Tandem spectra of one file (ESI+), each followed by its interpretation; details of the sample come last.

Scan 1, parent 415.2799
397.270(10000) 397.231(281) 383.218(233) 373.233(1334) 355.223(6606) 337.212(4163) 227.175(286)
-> Likely formula C21H38N2O6 ([M+H]+, ion C21H39N2O6+). RT = 54.9 min.
Annotated peaks: 337.212 C18H29N2O4+ loss of C3H10O2; 355.223 C18H31N2O5+ loss of C3H8O; 373.233 C18H33N2O6+ loss of C3H6; 397.270 C21H37N2O5+ loss of H2O

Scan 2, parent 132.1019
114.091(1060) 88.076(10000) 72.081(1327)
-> Likely formula C6H13NO2 ([M+H]+, ion C6H14NO2+). RT = 60.6 min.
Annotated peaks: 72.081 C4H10N+ loss of C2H4O2; 88.076 C4H10NO+ loss of C2H4O; 114.091 C6H12NO+ loss of H2O

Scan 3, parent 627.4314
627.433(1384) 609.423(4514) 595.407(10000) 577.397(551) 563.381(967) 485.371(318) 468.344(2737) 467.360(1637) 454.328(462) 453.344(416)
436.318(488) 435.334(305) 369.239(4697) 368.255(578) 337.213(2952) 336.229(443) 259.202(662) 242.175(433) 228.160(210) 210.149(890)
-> Likely formula C32H58N4O8 ([M+H]+, ion C32H59N4O8+). Class: Fatty Acyls. RT = 56.4 min.
Annotated peaks: 210.149 C12H20NO2+; 242.175 C13H24NO3+; 259.202 C13H27N2O3+; 336.229 C18H30N3O3+; 337.213 C18H29N2O4+; 368.255 C19H34N3O4+; 369.239 C19H33N2O5+; 436.318 C24H42N3O4+; 454.328 C24H44N3O5+; 468.344 C25H46N3O5+; 563.381 C30H51N4O6+ loss of C2H8O2; 577.397 C31H53N4O6+ loss of CH6O2; 595.407 C31H55N4O7+ loss of CH4O; 609.423 C32H57N4O7+ loss of H2O; 627.433 C32H59N4O8+ (precursor)
Ranked candidates for C32H58N4O8 [M+H]+: COC(=O)CCCCC(=O)NCCCCCCNC(=O)CCCCC(=O)NCCCCCCNC(=O)CCCCC(=O)OC (in silico), p=15%; other, p=85%

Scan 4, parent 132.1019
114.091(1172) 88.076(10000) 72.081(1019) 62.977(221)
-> Likely formula C6H13NO2 ([M+H]+, ion C6H14NO2+). RT = 63.5 min.
Annotated peaks: 72.081 C4H10N+ loss of C2H4O2; 88.076 C4H10NO+ loss of C2H4O; 114.091 C6H12NO+ loss of H2O

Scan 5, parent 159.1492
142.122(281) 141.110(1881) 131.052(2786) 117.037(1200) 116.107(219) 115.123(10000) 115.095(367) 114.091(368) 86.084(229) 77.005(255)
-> Likely formula C8H18N2O ([M+H]+, ion C8H19N2O+). RT = 53.7 min.
Annotated peaks: 115.123 C6H15N2+ loss of C2H4O

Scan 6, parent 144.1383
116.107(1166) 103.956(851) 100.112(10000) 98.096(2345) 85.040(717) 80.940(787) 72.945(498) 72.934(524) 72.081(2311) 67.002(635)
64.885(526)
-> Composition C8H18NO+; not identified further. RT = 61.8 min.
Annotated peaks: 72.081 C4H10N+ loss of C4H8O; 98.096 C6H12N+ loss of C2H6O; 100.112 C6H14N+ loss of C2H4O; 116.107 C6H14NO+ loss of C2H4

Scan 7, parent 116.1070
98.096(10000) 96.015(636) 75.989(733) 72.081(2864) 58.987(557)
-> Composition C6H14NO+; not identified further. RT = 60.1 min.
Annotated peaks: 72.081 C4H10N+ loss of C2H4O; 98.096 C6H12N+ loss of H2O

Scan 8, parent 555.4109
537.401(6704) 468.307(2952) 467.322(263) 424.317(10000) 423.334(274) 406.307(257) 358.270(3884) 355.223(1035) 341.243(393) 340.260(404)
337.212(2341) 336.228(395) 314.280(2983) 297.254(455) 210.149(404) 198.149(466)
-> Likely formula C29H54N4O6 ([M+H]+, ion C29H55N4O6+). RT = 55.3 min.
Annotated peaks: 198.149 C11H20NO2+; 210.149 C12H20NO2+; 297.254 C17H33N2O2+; 314.280 C17H36N3O2+; 337.212 C18H29N2O4+; 340.260 C18H34N3O3+; 355.223 C18H31N2O5+; 358.270 C18H36N3O4+; 424.317 C23H42N3O4+; 468.307 C24H42N3O6+ loss of C5H13N; 537.401 C29H53N4O5+ loss of H2O

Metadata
Source given for the study: environmental samples
Acquired on: LTQ Orbitrap Velos Pro
Preparation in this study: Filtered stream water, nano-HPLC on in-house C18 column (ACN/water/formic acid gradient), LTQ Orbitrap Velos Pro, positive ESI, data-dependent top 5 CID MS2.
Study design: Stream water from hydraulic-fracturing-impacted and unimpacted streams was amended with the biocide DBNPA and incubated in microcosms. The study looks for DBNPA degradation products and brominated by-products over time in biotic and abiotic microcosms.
Run details: time: day 14; material: stream water; treatment: DBNPA biocide; microcosm type: abiotic; health: hydraulic fracturing impacted; setting: Laurel stream
Title: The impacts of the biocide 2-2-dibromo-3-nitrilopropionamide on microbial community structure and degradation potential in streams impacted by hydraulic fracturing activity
